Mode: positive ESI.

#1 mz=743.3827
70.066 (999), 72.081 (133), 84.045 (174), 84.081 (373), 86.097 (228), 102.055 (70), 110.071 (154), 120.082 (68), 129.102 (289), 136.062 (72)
Formula only (level 4): C40H48F2N8O4, [M+H]+.
Fragment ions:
  m/z 110.071 C5H8N3+
  m/z 102.055 C4H8NO2+
  m/z 86.097 C5H12N+
  m/z 84.081 C5H10N+
  m/z 84.045 C4H6NO+
  m/z 72.081 C4H10N+
  m/z 70.066 C4H8N+

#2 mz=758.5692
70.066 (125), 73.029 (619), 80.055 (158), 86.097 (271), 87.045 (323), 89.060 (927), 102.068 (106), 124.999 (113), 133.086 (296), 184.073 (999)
Level 3: PC 34:2 | C42H80NO8P | [M+H]+.
Fragment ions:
  m/z 184.073 C5H15NO4P+
  m/z 124.999 C2H6O4P+
  m/z 87.045 C4H7O2+
  m/z 86.097 C5H12N+
  m/z 73.029 C3H5O2+
  m/z 70.066 C4H8N+

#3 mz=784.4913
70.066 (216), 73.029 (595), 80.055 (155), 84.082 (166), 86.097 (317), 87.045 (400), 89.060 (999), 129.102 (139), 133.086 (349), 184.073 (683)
Precursor ion composition C45H71NO8P+; no structure assigned.
Fragment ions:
  m/z 184.073 C5H15NO4P+
  m/z 87.045 C4H7O2+
  m/z 86.097 C5H12N+
  m/z 84.082 C5H10N+
  m/z 73.029 C3H5O2+
  m/z 70.066 C4H8N+

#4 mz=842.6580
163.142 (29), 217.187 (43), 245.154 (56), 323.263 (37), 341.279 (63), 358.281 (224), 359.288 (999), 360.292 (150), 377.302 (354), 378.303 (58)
No confident match or formula.

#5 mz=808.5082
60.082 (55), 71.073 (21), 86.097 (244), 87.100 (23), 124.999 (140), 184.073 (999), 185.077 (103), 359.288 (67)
[M+H]+ of PS 38:6, C44H74NO10P. Confidence 0.94.
Fragment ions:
  m/z 184.073 C5H15NO4P+
  m/z 124.999 C2H6O4P+
  m/z 86.097 C5H12N+
  m/z 60.082 C3H10N+

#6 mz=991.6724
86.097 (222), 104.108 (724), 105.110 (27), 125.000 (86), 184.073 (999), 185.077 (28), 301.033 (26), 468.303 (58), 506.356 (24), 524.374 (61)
The ion is C48H101N2O14P2+. Class: Glycerophospholipids. Confidence 0.98.
Fragment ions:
  m/z 184.073 C5H15NO4P+
  m/z 125.000 C2H6O4P+
  m/z 104.108 C5H14NO+
  m/z 86.097 C5H12N+

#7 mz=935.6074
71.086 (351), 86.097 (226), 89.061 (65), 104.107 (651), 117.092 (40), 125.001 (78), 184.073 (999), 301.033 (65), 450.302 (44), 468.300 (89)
The ion is C44H93N2O14P2+. Confidence 0.98.
Fragment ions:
  m/z 468.300 C22H48NO5P2+
  m/z 450.302 C29H40NO3+
  m/z 184.073 C5H15NO4P+
  m/z 104.107 C5H14NO+
  m/z 89.061 C4H9O2+
  m/z 86.097 C5H12N+
  m/z 71.086 C5H11+

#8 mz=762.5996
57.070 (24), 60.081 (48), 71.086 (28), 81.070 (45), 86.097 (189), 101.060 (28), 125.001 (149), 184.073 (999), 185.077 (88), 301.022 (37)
Lipid: PC 34:0 (C42H84NO8P, [M+H]+).
Fragment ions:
  m/z 184.073 C5H15NO4P+
  m/z 125.001 C2H6O4P+
  m/z 86.097 C5H12N+
  m/z 81.070 C6H9+
  m/z 60.081 C3H10N+

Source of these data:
Study organism: Rattus norvegicus
MS platform: Thermo Q Exactive HF-X Orbitrap
Method: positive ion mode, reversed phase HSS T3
Sample: chromatography: Reversed phase; ACQUITY UPLC HSS T3 (100 x 2.1mm,1.8um); material: Rat H9C2 cell line
Data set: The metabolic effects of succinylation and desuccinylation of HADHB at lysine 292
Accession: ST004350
